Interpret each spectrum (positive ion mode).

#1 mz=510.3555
(81.0669,61) (85.1018,60)(C6H13+) (90.0609,55) (123.1191,52) (125.1344,65) (127.0720,53) (147.0565,64) (147.1167,68)(C11H15+) (155.0793,59) (169.0654,65)(C12H9O+) (177.1102,56) (184.0744,54) (184.0932,63) (186.0741,61) (194.2006,63) (198.0562,64) (207.2123,53) (271.2802,61) (292.2967,55) (325.1976,64) (331.2079,53) (338.3434,139)(C22H44NO+) (339.3453,80) (345.1972,57) (369.3366,1000)(C23H45O3+) (370.3423,344) (508.5425,78) (508.5620,92)
The ion is C25H53NO7P+. Likely class: Glycerophospholipids. Observed at 489 s.

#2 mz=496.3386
(86.0951,116) (87.0958,71) (94.9551,77) (104.1070,63)(C5H14NO+) (125.0013,171) (138.8931,79) (184.0743,1000) (185.0757,143) (185.1591,71) (186.0826,79) (218.0849,72) (236.9341,64) (252.0851,66) (255.0733,74) (272.2896,137) (272.3407,63) (296.0954,64) (313.2739,77)(C19H37O3+) (317.2218,72) (364.2485,71)(C21H34NO4+) (365.1634,67) (383.2990,76) (395.3099,64) (403.3337,61)(C23H48O3P+ (loss of CH3NO4)) (439.0919,65) (440.8389,63) (457.2291,64) (496.3399,90)(C24H51NO7P+ precursor)
Fragments are those of a lysophosphatidylcholine. Mass fits LPC 16:0, C24H50NO7P, as [M+H]+. Observed at 395 s.

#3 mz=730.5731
(95.0835,168) (108.0848,116) (118.0464,109) (184.0734,405) (199.1458,112) (203.0583,106)(C11H9NO3+•) (204.0907,112) (208.2148,107) (225.1387,93) (243.1079,99) (247.2496,134) (250.1692,96) (264.2653,104) (307.2991,127)(C21H39O+) (337.2692,107) (339.2896,1000)(C21H39O3+) (340.2927,239) (345.2116,102) (351.2281,101) (363.2854,113) (366.3142,95)(C19H45NO3P+) (377.2590,96) (392.2931,259)(C20H43NO4P+) (433.1958,113) (546.3499,96) (589.5461,357) (591.5651,96) (633.6138,109)
The ion is C41H81NO7P+. Likely class: Glycerophospholipids. Observed at 509 s.

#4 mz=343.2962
(81.0688,81) (85.1202,60) (91.0541,103)(C7H7+) (95.0442,60) (95.0849,57)(C7H11+) (96.0877,112) (106.8630,95) (123.0421,60) (124.0917,61) (129.0856,73) (136.9344,62) (150.0658,56) (151.0977,74) (164.1191,96) (181.0650,65) (185.1292,61)(C9H17N2O2+) (199.1378,70) (214.1078,57) (240.2314,1000)(C15H30NO+) (241.1474,72) (241.2362,165) (241.2695,61) (241.2956,82) (242.8172,69) (276.0039,68) (280.1939,79) (283.1430,57) (318.9055,68)
The ion is C19H39N2O3+. Likely class: Carboxylic acids and derivatives. Observed at 328 s.

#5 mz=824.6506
(125.0013,54) (162.9624,46) (175.1071,46) (184.0741,1000) (185.0761,107) (255.2300,58) (264.2698,102) (301.1376,40) (494.5533,46) (495.5823,41) (565.3917,43) (630.6075,70) (631.6050,43)(C42H79O3+) (687.6389,43) (734.5757,68) (735.5754,43) (822.6422,238) (822.7854,49) (824.6533,65)(C48H91NO7P+ precursor)
Lipid: PC O-40:4 (C48H90NO7P, [M+H]+). Only the total of carbons and double bonds is known. Observed at 614 s.

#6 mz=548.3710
(48.0481,88) (103.8920,81) (125.0003,120)(C2H6O4P+) (134.0376,79) (184.0739,1000) (185.0794,95) (187.0654,85) (218.1611,81) (249.1584,86) (249.1929,84) (250.1918,91) (256.2332,103) (267.1952,86)(C16H27O3+) (279.0970,92) (284.2580,85)(C17H34NO2+) (289.2870,86) (291.1983,110)(C21H25N+•) (293.2132,128) (301.1413,102)(C11H26O7P+) (319.2180,95) (321.2400,174) (365.2809,95)(C19H42O4P+) (377.2651,82) (409.3076,91)(C21H46O5P+) (423.3447,89) (426.3192,117) (490.7578,84) (495.9943,93)
Lipid: LPC 20:2 (C28H54NO7P, [M+H]+). Observed at 423 s.

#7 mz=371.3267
(82.0722,55) (91.0567,71) (95.0856,60)(C7H11+) (97.0994,56) (109.1020,115)(C8H13+) (112.1186,62) (125.0943,59) (126.0923,71)(C7H12NO+) (150.8604,73) (153.1396,87)(C9H17N2+) (158.1514,63) (172.0168,61) (193.1990,83) (209.0906,62) (243.1482,56) (252.1129,67) (268.0792,73) (268.2633,1000)(C17H34NO+) (269.1066,71) (269.2670,254) (270.2708,62) (289.0025,59) (303.1862,54) (311.1326,75) (312.8566,54) (318.9297,55) (319.2741,75)(C20H35N2O+ (loss of CH8O2)) (369.1809,55)
The ion is C21H43N2O3+. Observed at 369 s.

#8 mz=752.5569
(97.0139,95) (110.1042,148) (118.0773,99) (122.1049,83) (123.1152,87) (135.1219,86) (145.9960,83) (184.0735,1000) (193.1199,83) (253.2960,86) (298.0903,87) (337.2762,287) (361.2724,214) (361.3341,83) (439.3555,87) (450.2975,86)(C22H45NO6P+) (573.4973,89) (590.5774,102) (609.5232,83) (611.5587,83) (613.5597,165) (620.5410,124) (709.3867,119) (711.3849,91) (711.5397,86) (750.4810,116) (750.5784,110) (750.6825,155)
Ion formula probably C43H79NO7P+. Observed at 682 s.

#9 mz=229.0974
(84.0835,84) (91.0541,147)(C7H7+) (93.0413,82) (97.9733,107) (110.0760,99) (115.0545,542)(C9H7+) (116.0568,269) (118.0595,85) (120.9256,102) (120.9606,84) (128.0620,102)(C10H8+•) (129.0674,165) (130.0668,85) (134.0582,123) (142.0667,109) (143.0682,92) (147.0373,106) (148.1385,89) (154.0883,132) (155.0719,90) (157.9867,89) (168.0676,256)(C11H8N2+•) (170.0854,92) (182.0831,134) (183.0915,1000)(C12H11N2+ (loss of CH2O2)) (184.0959,297) (208.0661,81) (229.0994,165)(C13H13N2O2+ precursor)
The ion is C13H13N2O2+. Observed at 186 s.

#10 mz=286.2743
(86.0574,173) (91.0520,105) (95.0886,67) (100.0763,290)(C5H10NO+) (104.0682,70) (107.0910,78) (112.0849,77) (118.0758,71) (121.1003,78) (130.0424,64) (133.0633,64) (165.1108,68) (175.0701,79) (210.7784,82) (214.0812,64) (215.0916,71) (224.2418,74) (226.2476,148) (238.2500,64) (240.2279,89) (241.2395,70) (249.1829,81) (268.2628,1000)(C17H34NO+ (loss of H2O)) (269.2292,106) (269.2667,258) (270.2773,146) (272.2022,74) (286.2738,169)(C17H36NO2+ precursor)
The ion is C17H36NO2+. Observed at 368 s.

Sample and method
Organism or sample type: Homo sapiens sputum microbiota with fermented food microbes
Mass spectrometer: maXis
Sample: treatment: co-culture with fermented food FF5; material: cystic fibrosis sputum
Title: CF Sputum vs. Food
